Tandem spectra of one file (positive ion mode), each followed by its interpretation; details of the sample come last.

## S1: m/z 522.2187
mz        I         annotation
451.216   31
318.129   999       C12H20N3O7+
300.118   37
205.082   146       C7H13N2O5+
189.087   27
177.102   97        C10H13N2O+
171.076   373       C7H11N2O3+
170.044   21
148.060   60        C5H10NO4+
143.082   219       C6H11N2O2+
130.050   21
129.103   22
120.081   118       C8H10N+
86.060    602       C4H8NO+
Which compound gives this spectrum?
C23H32N5O9+; most likely C23H31N5O9 as [M+H]+. No structure assigned. tR 1.7 min.
Chance of each structure for C23H31N5O9 [M+H]+: NCC(=O)NC(Cc1ccccc1)C(=O)N1CC(O)CC1C(=O)NCC(=O)NC(CCC(=O)O)C(=O)O (in silico), p=0.20 | other, p=0.80

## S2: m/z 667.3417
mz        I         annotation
667.342   44        C29H47N8O10+ (precursor)
511.251   999       C22H35N6O8+
414.198   76        C17H28N5O7+
380.229   22
365.182   39
357.177   844
341.182   107
309.155   22
286.139   31
268.129   52        C12H18N3O4+
260.124   500       C10H18N3O5+
252.134   69        C12H18N3O3+
244.129   54        C10H18N3O4+
211.108   39
183.076   21
171.076   157       C7H11N2O3+
155.081   485       C7H11N2O2+
147.076   27
143.082   38
142.050   33
129.102   36
127.087   205       C6H11N2O+
86.060    119       C4H8NO+
Identity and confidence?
C29H47N8O10+; most likely C29H46N8O10 as [M+H]+. No structure assigned. Class: Polypeptides. tR 1.7 min.
Chance of each structure for C29H46N8O10 [M+H]+: CC(NC(=O)CNC(=O)C1CC(O)CN1C(=O)C1CCCN1C(=O)CNC(=O)C1CCCN1C(=O)C(NC(=O)CN)C(C)C)C(=O)O (in silico), p=0.15 | other, p=0.85

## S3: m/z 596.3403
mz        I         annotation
596.340   599       C27H46N7O8+ (precursor)
497.272   65        C22H37N6O7+ (C5H9NO lost)
440.250   308       C20H34N5O6+
410.240   383       C19H32N5O5+
392.230   40        C19H30N5O4+
382.245   261
353.219   194       C17H29N4O4+
353.181   42
325.223   326
311.171   105
308.196   57
283.175   51        C12H27O7+
254.150   378       C12H20N3O3+
244.129   345       C10H18N3O4+
236.139   63        C12H18N3O2+
226.155   204       C11H20N3O2+
211.144   35
209.128   69        C11H17N2O2+
197.128   113       C10H17N2O2+
187.108   489       C8H15N2O3+
183.149   33
181.134   57        C10H17N2O+
172.108   70        C7H14N3O2+
169.133   999       C9H17N2O+
157.097   42        C7H13N2O2+
155.081   555       C7H11N2O2+
127.086   322       C6H11N2O+
115.086   47        C5H11N2O+
Which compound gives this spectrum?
C27H46N7O8+; most likely C27H45N7O8 as [M+H]+. No structure assigned. Class: Polypeptides. tR 1.9 min.
Chance of each structure for C27H45N7O8 [M+H]+: CC(NC(=O)C1CCCN1C(=O)CNC(=O)C(NC(=O)C1CCCN1C(=O)CNC(=O)C(N)C(C)C)C(C)C)C(=O)O (in silico), p=0.13 | other, p=0.87

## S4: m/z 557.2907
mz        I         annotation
401.203   999       C17H29N4O7+
383.193   28
355.199   36
304.149   34
288.119   75        C11H18N3O6+
270.108   428       C11H16N3O5+
247.128   80        C10H19N2O5+
201.123   27
198.124   49        C9H16N3O2+
155.082   288       C7H11N2O2+
132.102   67        C6H14NO2+
129.102   54        C6H13N2O+
127.087   107       C6H11N2O+
86.096    55        C5H12N+
Annotation?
C24H41N6O9+; most likely C24H40N6O9 as [M+H]+. No structure assigned. Class: Carboxylic acids and derivatives. tR 2.2 min.

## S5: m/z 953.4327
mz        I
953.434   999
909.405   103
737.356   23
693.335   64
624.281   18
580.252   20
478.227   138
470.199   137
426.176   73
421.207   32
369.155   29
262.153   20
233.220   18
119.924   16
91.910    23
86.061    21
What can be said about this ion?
Unassigned. tR 2.3 min.

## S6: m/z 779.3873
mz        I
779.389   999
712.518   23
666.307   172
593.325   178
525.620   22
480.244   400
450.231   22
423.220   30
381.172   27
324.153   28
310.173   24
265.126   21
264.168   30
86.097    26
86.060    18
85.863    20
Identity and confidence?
Unassigned. tR 2.6 min.

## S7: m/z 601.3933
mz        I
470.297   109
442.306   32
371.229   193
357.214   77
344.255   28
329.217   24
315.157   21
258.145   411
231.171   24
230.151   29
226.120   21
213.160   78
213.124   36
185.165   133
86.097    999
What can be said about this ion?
Unassigned. tR 3.0 min.

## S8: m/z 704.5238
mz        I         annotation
628.859   22
563.503   999       C36H67O4+
409.200   23
294.279   36
282.279   21
135.117   26
123.117   37
109.101   80        C8H13+
107.086   28
97.101    24
95.086    171       C7H11+
85.101    23
83.086    106       C6H11+
81.070    146       C6H9+
Annotation?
PE 33:1, C38H74NO8P, [M+H]+; phosphatidylethanolamine by its class-specific fragments. tR 5.4 min.

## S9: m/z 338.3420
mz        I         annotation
338.342   999       C22H44NO+ (precursor)
321.315   365       C22H41O+ (NH3 lost)
303.304   305       C22H39+ (H2O + NH3 lost)
177.164   76        C13H21+
163.148   112       C12H19+
153.128   41        C10H17O+
149.133   222       C11H17+
139.112   91        C9H15O+
135.117   270       C10H15+
128.107   108       C7H14NO+
125.132   40        C9H17+
125.096   115       C8H13O+
123.117   145       C9H15+
121.101   205       C9H13+
114.091   224       C6H12NO+
111.117   202       C8H15+
111.080   115       C7H11O+
109.101   206       C8H13+
107.086   139       C8H11+
100.076   134       C5H10NO+
97.101    544       C7H13+
97.065    107       C6H9O+
95.085    299       C7H11+
93.070    90        C7H9+
86.060    95        C4H8NO+
85.101    160       C6H13+
83.086    524       C6H11+
81.070    325       C6H9+
Best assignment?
The ion is C22H44NO+. tR 5.6 min.

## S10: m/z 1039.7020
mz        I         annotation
1022.663  57
685.449   305
582.411   72
469.326   132
451.315   67
441.271   156
395.265   53
356.244   249
342.202   97        C16H28N3O5+
338.232   195       C19H32NO4+
328.188   139
310.239   33
245.186   64        C12H25N2O3+
243.134   54        C11H19N2O4+
229.117   117       C8H15N5O3+•
227.176   254       C12H23N2O2+
226.217   70        C14H28NO+
209.191   53        C14H25O+
201.123   260       C9H17N2O3+
199.180   343       C11H23N2O+
185.165   76        C10H21N2O+
183.113   81        C9H15N2O2+
154.159   74        C10H20N+
132.102   54        C6H14NO2+
130.050   62        C5H8NO3+
102.055   116       C4H8NO2+
86.097    999       C5H12N+
84.044    223       C4H6NO+
Annotation?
[M+NH4]+ of C52H91N7O13: Surfactin B, CC(C)CCCCCCCCC1CC(=O)NC(CCC(=O)O)C(=O)NC(CC(C)C)C(=O)NC(CC(C)C)C(=O)NC(C(C)C)C(=O)NC(CC(=O)O)C(=O)NC(CC(C)C)C(=O)NC(CC(C)C)C(=O)O1, or an isomer much like it. Class: Peptidomimetics. tR 5.7 min.
Chance of each structure for C52H91N7O13 [M+NH4]+: Surfactin B, CC(C)CCCCCCCCC1CC(=O)NC(CCC(=O)O)C(=O)NC(CC(C)C)C(=O)NC(CC(C)C)C(=O)NC(C(C)C)C(=O)NC(CC(=O)O)C(=O)NC(CC(C)C)C(=O)NC(CC(C)C)C(=O)O1, p=0.17 | Surfactin, CCCCCCCCCCCC1CC(=O)NC(CCC(=O)O)C(=O)NC(CC(C)C)C(=O)NC(CC(C)C)C(=O)NC(C(C)C)C(=O)NC(CC(=O)O)C(=O)NC(CC(C)C)C(=O)NC(CC(C)C)C(=O)O1, p=0.09 | CCC(C)C1NC(=O)C(CC(C)C)NC(=O)C(CC(=O)O)NC(=O)C(C(C)C)NC(=O)C(CC(C)C)NC(=O)C(CC(C)C)NC(=O)C(CCC(=O)O)NC(=O)CC(CCCCCCCCC(C)C)OC1=O, p=0.06 | CCC(C)CCCCCCCC1CC(=O)NC(CCC(=O)O)C(=O)NC(CC(C)C)C(=O)NC(CC(C)C)C(=O)NC(C(C)C)C(=O)NC(CC(=O)O)C(=O)NC(CC(C)C)C(=O)NC(CC(C)C)C(=O)O1, p=0.04 | other, p=0.64

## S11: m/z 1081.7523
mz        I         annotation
751.695   38
685.444   84
682.696   46        C46H88N3+
596.434   45        C26H58N7O8+
566.976   48
483.344   80
455.288   52
441.271   151
370.260   231
352.249   196
342.203   83
328.186   82        C15H26N3O5+
324.251   41        C15H30N7O+
306.125   37
286.113   35
257.187   37
229.118   83        C10H17N2O4+
227.176   248       C12H23N2O2+
201.123   206       C9H17N2O3+
199.180   271       C11H23N2O+
185.164   41        C10H21N2O+
170.118   51        C9H16NO2+
130.050   55        C5H8NO3+
102.055   40        C4H8NO2+
86.096    999       C5H12N+
84.045    137       C4H6NO+
Best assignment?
C55H101N8O13+; most likely C55H97N7O13 as [M+NH4]+. No structure assigned. tR 5.8 min.

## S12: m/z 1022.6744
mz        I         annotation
685.450   95
671.433   147
483.343   63
469.328   56
441.271   131       C21H37N4O6+
395.268   51
370.259   147       C20H36NO5+
356.244   92
352.248   127       C20H34NO4+
342.204   64        C17H24N7O+
338.234   70        C20H28N5+
328.187   144
296.197   56        C15H26N3O3+
283.165   42        C14H23N2O4+
231.170   48        C11H23N2O3+
229.118   123       C10H17N2O4+
227.175   283       C12H23N2O2+
213.159   71        C11H21N2O2+
201.123   250       C9H17N2O3+
199.180   340       C11H23N2O+
185.165   108       C10H21N2O+
183.113   70        C9H15N2O2+
170.117   46        C9H16NO2+
154.159   42        C10H20N+
130.050   80        C5H8NO3+
102.055   154       C4H8NO2+
86.096    999       C5H12N+
84.045    210       C4H6NO+
Best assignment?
C52H92N7O13+; most likely C52H91N7O13 as [M+H]+. No structure assigned. Class: Peptidomimetics. tR 5.8 min.
Chance of each structure for C52H91N7O13 [M+H]+: CC(C)CCCCCCCCCC1CC(=O)NC(CCC(=O)O)C(=O)NC(CC(C)C)C(=O)NC(CC(C)C)C(=O)NC(C(C)C)C(=O)NC(CC(=O)O)C(=O)NC(CC(C)C)C(=O)NC(C(C)C)C(=O)O1, p=0.44 | CCC(C)CCCCCCCCC1CC(=O)NC(CCC(=O)O)C(=O)NC(CC(C)C)C(=O)NC(CC(C)C)C(=O)NC(C(C)C)C(=O)NC(CC(=O)O)C(=O)NC(CC(C)C)C(=O)NC(C(C)C)C(=O)O1, p=0.12 | CCCCCCCCCCCCCC1OC(=O)C(CC(C)C)NC(=O)C(CC(C)C)NC(=O)C(CC(=O)O)NC(=O)C(C(C)C)NC(=O)C(CC(C)C)NC(=O)C(C(C)C)NC(=O)C(CCC(=O)O)NC1=O, p=0.04 | other, p=0.40

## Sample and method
Organism or sample type: Bacillus
Instrument: Q Exactive
Preparation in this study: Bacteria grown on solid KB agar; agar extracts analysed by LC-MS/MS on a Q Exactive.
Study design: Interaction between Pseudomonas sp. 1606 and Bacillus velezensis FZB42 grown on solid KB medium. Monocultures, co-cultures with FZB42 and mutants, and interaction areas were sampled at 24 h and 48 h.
Run details: time: 48 h; strain: FZB42
Data set: Pseud Bac interaction
Keywords: Bacterial interactions
